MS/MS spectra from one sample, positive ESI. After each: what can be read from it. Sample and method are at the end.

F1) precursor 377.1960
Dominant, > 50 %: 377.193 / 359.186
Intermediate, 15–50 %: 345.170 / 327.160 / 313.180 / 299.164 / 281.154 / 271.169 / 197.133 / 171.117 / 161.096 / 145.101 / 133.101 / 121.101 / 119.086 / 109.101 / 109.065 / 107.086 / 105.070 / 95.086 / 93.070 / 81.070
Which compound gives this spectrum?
Not annotated. RT = 8.7 min

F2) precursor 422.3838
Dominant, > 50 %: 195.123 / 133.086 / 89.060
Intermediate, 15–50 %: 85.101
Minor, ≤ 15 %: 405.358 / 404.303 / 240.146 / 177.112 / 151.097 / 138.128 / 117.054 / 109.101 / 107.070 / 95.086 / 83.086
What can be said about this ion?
C23H52NO5+; most likely C23H48O5 as [M+NH4]+. No structure assigned. Class: Organooxygen compounds. (p = 0.96). RT = 11.6 min.
Candidates for C23H48O5 [M+NH4]+, with the chance of each: 2-[2-[2-(2-pentadecoxyethoxy)ethoxy]ethoxy]ethanol, CCCCCCCCCCCCCCCOCCOCCOCCOCCO: 52% | none of these: 48%

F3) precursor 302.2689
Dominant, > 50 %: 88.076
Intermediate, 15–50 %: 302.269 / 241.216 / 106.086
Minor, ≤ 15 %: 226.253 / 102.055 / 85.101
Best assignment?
C17H36NO3+; most likely C17H35NO3 as [M+H]+. No structure assigned. Class: Fatty Acyls. (p = 0.92). RT = 9.5 min.
Candidates for C17H35NO3 [M+H]+, with the chance of each: N,N-bis(2-hydroxyethyl)tridecanamide, CCCCCCCCCCCCC(=O)N(CCO)CCO: 16% | none of these: 84%

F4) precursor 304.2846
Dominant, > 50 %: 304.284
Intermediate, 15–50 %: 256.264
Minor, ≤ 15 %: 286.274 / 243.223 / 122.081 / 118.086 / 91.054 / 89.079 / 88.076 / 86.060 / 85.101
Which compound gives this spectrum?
Peaks explained: 256.264 C16H34NO+, 122.081 C4H12NO3+, 118.086 C5H12NO2+, 88.076 C4H10NO+. Composition C17H38NO3+; not identified further. (p = 1.00). RT = 9.6 min

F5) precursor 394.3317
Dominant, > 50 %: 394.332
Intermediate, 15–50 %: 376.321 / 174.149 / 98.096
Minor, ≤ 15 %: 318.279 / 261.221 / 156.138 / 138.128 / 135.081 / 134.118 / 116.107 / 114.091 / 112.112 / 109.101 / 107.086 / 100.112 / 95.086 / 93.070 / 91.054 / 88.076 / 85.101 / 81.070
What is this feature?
Assigned ions: 376.321 C24H42NO2+, 261.221 C18H29O+, 174.149 C9H20NO2+, 156.138 C9H18NO+, 116.107 C6H14NO+, 98.096 C6H12N+. C24H44NO3+; most likely C24H43NO3 as [M+H]+. No structure assigned. (p = 0.90). RT = 9.9 min

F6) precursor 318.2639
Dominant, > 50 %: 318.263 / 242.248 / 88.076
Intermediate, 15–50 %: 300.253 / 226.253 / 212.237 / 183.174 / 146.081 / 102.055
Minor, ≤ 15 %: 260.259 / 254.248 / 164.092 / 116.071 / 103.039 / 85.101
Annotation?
C17H36NO4+; most likely C17H35NO4 as [M+H]+. No structure assigned. (p = 0.83). RT = 9.5 min.
Candidates for C17H35NO4 [M+H]+, with the chance of each: CCCCCCCCCCC[N+](CCO)(CCO)CC(=O)[O-] (in silico): 12% | none of these: 88%

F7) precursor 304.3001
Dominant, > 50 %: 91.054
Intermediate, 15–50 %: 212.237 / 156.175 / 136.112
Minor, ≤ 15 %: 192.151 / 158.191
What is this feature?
Not annotated. RT = 10.3 min

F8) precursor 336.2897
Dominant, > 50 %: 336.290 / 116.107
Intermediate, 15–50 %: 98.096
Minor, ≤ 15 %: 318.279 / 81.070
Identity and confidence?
C21H38NO2+; most likely C21H37NO2 as [M+H]+. No structure assigned. (p = 0.98). RT = 9.8 min

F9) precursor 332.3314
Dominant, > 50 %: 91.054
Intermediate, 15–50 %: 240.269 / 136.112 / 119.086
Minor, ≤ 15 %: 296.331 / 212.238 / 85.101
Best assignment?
Unknown. RT = 11.8 min

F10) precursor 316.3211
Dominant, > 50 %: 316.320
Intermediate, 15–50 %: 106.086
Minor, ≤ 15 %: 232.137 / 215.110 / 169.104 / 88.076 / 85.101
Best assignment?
Composition C19H42NO2+; not identified further. (p = 1.00). RT = 10.0 min

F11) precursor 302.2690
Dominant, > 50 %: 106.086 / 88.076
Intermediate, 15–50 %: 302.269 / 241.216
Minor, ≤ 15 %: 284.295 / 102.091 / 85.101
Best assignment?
Assigned ions: 241.216 C15H29O2+, 106.086 C4H12NO2+, 88.076 C4H10NO+. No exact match. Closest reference: Lauryl diethanolamide, CCCCCCCCCCCC(=O)N(CCO)CCO ([M+H]+ 288.2533), shifted by +14.0157 (+CH2). Formula C17H35NO3, [M+H]+. The formula is firmer than the structure. RT = 9.9 min

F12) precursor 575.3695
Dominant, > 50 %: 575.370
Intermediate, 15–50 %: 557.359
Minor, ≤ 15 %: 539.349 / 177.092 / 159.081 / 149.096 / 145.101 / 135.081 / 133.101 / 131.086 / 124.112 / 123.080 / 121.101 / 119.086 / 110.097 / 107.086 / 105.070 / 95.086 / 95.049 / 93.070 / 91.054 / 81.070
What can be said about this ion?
Best ion formula, uncertain: C32H51N2O7+. (p = 0.81). RT = 8.5 min

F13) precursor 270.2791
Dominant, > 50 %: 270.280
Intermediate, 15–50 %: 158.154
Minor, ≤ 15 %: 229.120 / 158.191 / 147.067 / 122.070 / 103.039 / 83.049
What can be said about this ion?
Composition C17H36NO+; not identified further. (p = 1.00). RT = 11.2 min.
Candidates for C17H35NO [M+H]+, with the chance of each: N-octylnonanamide, CCCCCCCCNC(=O)CCCCCCCC: 21% | none of these: 79%

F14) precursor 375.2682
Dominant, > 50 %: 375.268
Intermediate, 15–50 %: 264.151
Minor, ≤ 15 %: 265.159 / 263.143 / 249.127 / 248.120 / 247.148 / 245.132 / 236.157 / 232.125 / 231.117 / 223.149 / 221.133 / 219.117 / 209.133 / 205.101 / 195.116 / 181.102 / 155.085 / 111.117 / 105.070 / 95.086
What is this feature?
Main product ions: 265.159 C19H21O+, 263.143 C19H19O+, 249.127 C18H17O+, 247.148 C19H19+, 221.133 C17H17+, 111.117 C8H15+. Best ion formula, uncertain: C27H35O+. (p = 0.79). RT = 12.2 min

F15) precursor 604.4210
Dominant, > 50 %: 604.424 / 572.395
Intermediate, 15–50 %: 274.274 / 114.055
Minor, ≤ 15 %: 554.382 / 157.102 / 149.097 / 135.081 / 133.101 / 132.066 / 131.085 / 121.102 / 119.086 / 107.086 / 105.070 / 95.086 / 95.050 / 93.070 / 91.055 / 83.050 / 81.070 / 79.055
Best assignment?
Composition C35H58NO7+; not identified further. (p = 0.99). RT = 8.9 min

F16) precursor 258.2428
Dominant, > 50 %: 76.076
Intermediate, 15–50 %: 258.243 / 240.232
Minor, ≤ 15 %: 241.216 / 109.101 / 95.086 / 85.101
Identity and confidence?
Assigned ions: 240.232 C15H30NO+, 76.076 C3H10NO+. Neutral formula C15H31NO2 ([M+H]+); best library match Lauric isopropanolamide, SMILES CCCCCCCCCCCC(=O)NCC(C)O. The spectrum does not place double bonds or branches. Compound class: Lipids and lipid-like molecules > Fatty Acyls. RT = 10.0 min

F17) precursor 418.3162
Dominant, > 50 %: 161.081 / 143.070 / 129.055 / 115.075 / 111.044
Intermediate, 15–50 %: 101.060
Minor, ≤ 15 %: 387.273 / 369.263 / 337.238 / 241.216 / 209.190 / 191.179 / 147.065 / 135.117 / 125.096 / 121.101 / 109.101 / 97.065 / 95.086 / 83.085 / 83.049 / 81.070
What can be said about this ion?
Assigned ions: 161.081 C7H13O4+, 143.070 C7H11O3+, 129.055 C6H9O3+, 115.075 C6H11O2+, 111.044 C6H7O2+, 101.060 C5H9O2+. C22H44NO6+; most likely C22H40O6 as [M+NH4]+. No structure assigned. (p = 1.00). RT = 11.1 min

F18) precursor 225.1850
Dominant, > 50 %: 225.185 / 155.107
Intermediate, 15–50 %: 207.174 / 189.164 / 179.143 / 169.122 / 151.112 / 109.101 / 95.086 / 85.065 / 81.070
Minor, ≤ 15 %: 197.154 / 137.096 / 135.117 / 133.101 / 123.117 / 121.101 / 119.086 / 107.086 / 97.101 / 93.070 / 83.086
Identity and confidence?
Composition C14H25O2+; not identified further. (p = 0.96). RT = 10.4 min

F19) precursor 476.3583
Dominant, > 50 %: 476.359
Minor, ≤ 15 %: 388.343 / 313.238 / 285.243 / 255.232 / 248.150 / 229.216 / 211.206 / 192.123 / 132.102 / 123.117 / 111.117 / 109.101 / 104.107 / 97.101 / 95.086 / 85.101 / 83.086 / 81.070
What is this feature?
Fragment formulas: 313.238 C18H33O4+, 285.243 C17H33O3+, 192.123 C8H18NO4+, 104.107 C5H14NO+, 95.086 C7H11+, 85.101 C6H13+. Best ion formula, uncertain: C25H50NO7+. (p = 0.61). RT = 10.5 min

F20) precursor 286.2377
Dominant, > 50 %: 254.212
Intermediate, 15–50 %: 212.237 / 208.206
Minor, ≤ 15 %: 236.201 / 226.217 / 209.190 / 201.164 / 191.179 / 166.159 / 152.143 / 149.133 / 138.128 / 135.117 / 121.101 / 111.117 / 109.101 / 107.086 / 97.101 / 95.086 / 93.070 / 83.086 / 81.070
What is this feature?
C16H32NO3+; most likely C16H31NO3 as [M+H]+. No structure assigned. (p = 0.98). RT = 10.0 min

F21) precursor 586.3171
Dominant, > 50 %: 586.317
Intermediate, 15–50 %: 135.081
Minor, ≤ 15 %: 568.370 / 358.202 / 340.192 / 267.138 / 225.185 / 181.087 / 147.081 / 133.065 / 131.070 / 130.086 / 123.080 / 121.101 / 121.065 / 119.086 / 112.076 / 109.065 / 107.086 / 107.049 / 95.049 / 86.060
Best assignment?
Fragment formulas: 358.202 C21H28NO4+, 267.138 C18H19O2+, 135.081 C9H11O+, 131.070 C6H11O3+, 107.049 C7H7O+, 95.049 C6H7O+. C36H44NO6+; most likely C36H43NO6 as [M+H]+. No structure assigned. Class: Benzene and substituted derivatives. (p = 0.91). RT = 9.0 min.
Candidates for C36H43NO6 [M+H]+, with the chance of each: CC(C)(c1ccc(O)cc1)c1ccc(OCC(O)CNCC(O)COc2ccc(C(C)(C)c3ccc(O)cc3)cc2)cc1 (in silico): 18% | none of these: 82%

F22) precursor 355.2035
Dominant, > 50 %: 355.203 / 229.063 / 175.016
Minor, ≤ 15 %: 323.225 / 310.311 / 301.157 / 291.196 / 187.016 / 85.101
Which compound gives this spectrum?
Fragment formulas: 229.063 C10H14O4P+, 187.016 C7H8O4P+, 175.016 C6H8O4P+, 85.101 C6H13+. C19H32O4P+; most likely C19H31O4P as [M+H]+. No structure assigned. Class: Organic phosphoric acids and derivatives. (p = 0.92). RT = 10.8 min

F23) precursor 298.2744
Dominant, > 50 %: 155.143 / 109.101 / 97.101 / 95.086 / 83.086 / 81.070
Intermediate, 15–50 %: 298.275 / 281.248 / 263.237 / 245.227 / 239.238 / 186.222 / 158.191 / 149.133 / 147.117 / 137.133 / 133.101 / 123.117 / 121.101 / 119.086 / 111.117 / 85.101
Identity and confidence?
Composition C18H36NO2+; not identified further. Class: Fatty Acyls. (p = 1.00). RT = 10.6 min

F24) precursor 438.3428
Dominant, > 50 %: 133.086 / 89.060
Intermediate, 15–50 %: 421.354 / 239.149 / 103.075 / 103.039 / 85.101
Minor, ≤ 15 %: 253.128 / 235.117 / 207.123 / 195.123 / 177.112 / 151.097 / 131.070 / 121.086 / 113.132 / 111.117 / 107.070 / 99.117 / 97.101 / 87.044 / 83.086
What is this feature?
Peaks explained: 133.086 C6H13O3+, 89.060 C4H9O2+. C22H48NO7+; most likely C22H44O7 as [M+NH4]+. No structure assigned. (p = 0.93). RT = 10.8 min.
Candidates for C22H44O7 [M+NH4]+, with the chance of each: 3,6,9,12,15-Pentaoxaheptacosanoicacid, CCCCCCCCCCCCOCCOCCOCCOCCOCC(=O)O: 30% | CCCCCCCCCCCCOC(=O)COCCOCCOCCOCCO (in silico): 3% | none of these: 67%

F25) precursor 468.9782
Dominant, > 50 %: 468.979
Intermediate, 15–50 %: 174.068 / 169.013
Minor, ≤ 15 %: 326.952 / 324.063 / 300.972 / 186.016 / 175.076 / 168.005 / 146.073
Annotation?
Unknown. RT = 8.2 min

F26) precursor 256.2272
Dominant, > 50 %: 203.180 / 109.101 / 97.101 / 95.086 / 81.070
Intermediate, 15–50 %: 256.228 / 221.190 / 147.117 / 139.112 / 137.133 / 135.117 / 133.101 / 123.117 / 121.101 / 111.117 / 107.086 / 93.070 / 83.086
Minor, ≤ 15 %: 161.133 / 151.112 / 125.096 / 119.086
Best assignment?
Composition C15H30NO2+; not identified further. (p = 0.99). RT = 10.2 min

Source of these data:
Source given for the study: environmental samples
Mass spectrometer: Q Exactive
Material: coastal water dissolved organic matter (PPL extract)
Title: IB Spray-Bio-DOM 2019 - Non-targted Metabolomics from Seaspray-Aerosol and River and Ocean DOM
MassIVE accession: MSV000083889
